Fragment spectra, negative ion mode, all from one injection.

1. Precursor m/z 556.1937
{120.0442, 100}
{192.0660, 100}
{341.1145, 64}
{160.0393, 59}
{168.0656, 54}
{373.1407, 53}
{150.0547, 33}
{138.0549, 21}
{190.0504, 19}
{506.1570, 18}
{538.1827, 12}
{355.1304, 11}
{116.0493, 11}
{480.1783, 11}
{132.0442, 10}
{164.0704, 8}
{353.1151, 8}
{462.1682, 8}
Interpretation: Best formula C26H26F3N7O4 as [M-H]-; not identified further. Energy setting: 27.5.
Peak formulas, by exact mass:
- 538.1827 C26H23F3N7O3- (loss of H2O)
- 506.1570 C25H19F3N7O2- (loss of CH6O2)
- 480.1783 C24H21F3N7O- (loss of C2H4O3)
- 462.1682 C24H19F3N7- (loss of C2H6O4)
- 373.1407 C18H16F3N6- (loss of C8H9NO4)
- 120.0442 C5H4N4-•

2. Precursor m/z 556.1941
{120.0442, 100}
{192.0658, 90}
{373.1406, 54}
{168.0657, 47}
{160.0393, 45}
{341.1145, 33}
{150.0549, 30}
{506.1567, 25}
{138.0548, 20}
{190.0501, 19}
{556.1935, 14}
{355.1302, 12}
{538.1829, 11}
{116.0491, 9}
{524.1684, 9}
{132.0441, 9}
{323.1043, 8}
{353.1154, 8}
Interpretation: Level 4: C26H26F3N7O4 | [M-H]-. Energy setting: 27.5.
Peak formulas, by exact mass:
- 556.1935 C26H25F3N7O4- (precursor)
- 538.1829 C26H23F3N7O3- (loss of H2O)
- 524.1684 C25H21F3N7O3- (loss of CH4O)
- 506.1567 C25H19F3N7O2- (loss of CH6O2)
- 373.1406 C18H16F3N6- (loss of C8H9NO4)
- 323.1043 C18H15N2O4-
- 120.0442 C5H4N4-•

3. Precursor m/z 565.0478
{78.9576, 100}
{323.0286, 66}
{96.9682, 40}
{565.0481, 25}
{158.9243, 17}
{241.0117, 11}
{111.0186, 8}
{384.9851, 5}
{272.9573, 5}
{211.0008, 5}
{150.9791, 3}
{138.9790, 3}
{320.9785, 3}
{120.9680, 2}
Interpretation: [M-H]- of Uridine diphosphate glucose (C15H24N2O17P2); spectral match. O=c1ccn(C2OC(COP(=O)(O)OP(=O)(O)OC3OC(CO)C(O)C(O)C3O)C(O)C2O)c(=O)[nH]1 Regioisomers cannot be ruled out by MS2. Energy setting: 27.5.
Peak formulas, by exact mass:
- 565.0481 C15H23N2O17P2- (precursor)
- 384.9851 C9H11N2O11P2- (loss of C6H12O6)
- 323.0286 C9H12N2O9P-
- 272.9573 C5H7O9P2-

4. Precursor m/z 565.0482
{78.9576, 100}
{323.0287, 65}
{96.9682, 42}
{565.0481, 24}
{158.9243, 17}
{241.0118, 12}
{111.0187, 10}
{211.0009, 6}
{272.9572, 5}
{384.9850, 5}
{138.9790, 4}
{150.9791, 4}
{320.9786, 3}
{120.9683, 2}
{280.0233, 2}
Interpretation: C15H24N2O17P2, seen as [M-H]-. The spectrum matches Uridine diphosphate glucose, OCC1OC(OP(=O)(O)OP(=O)(O)OCC2OC(n3ccc(=O)[nH]c3=O)C(O)C2O)C(O)C(O)C1O (MSI level 2). Regioisomers cannot be ruled out by MS2. Energy setting: 27.5.
Peak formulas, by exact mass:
- 565.0481 C15H23N2O17P2- (precursor)
- 384.9850 C9H11N2O11P2- (loss of C6H12O6)
- 323.0287 C9H12N2O9P-
- 320.9786 C6H11O11P2-
- 280.0233 C8H11NO8P-
- 272.9572 C5H7O9P2-

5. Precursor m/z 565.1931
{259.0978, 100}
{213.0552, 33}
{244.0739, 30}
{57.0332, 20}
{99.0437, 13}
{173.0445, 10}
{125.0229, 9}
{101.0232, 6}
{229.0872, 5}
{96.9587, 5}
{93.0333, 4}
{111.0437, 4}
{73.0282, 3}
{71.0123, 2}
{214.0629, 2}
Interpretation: Ion formula C27H33O13-; adduct and structure open. (p = 0.99). Energy setting: 27.5.
Peak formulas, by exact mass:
- 259.0978 C15H15O4-
- 244.0739 C14H12O4-•
- 229.0872 C14H13O3-

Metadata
Study organism: Marchantia polymorpha
MS platform: Q Exactive
Project: Reference metabolome of Marchantia polymorpha, several tissues, redundant spectra removed
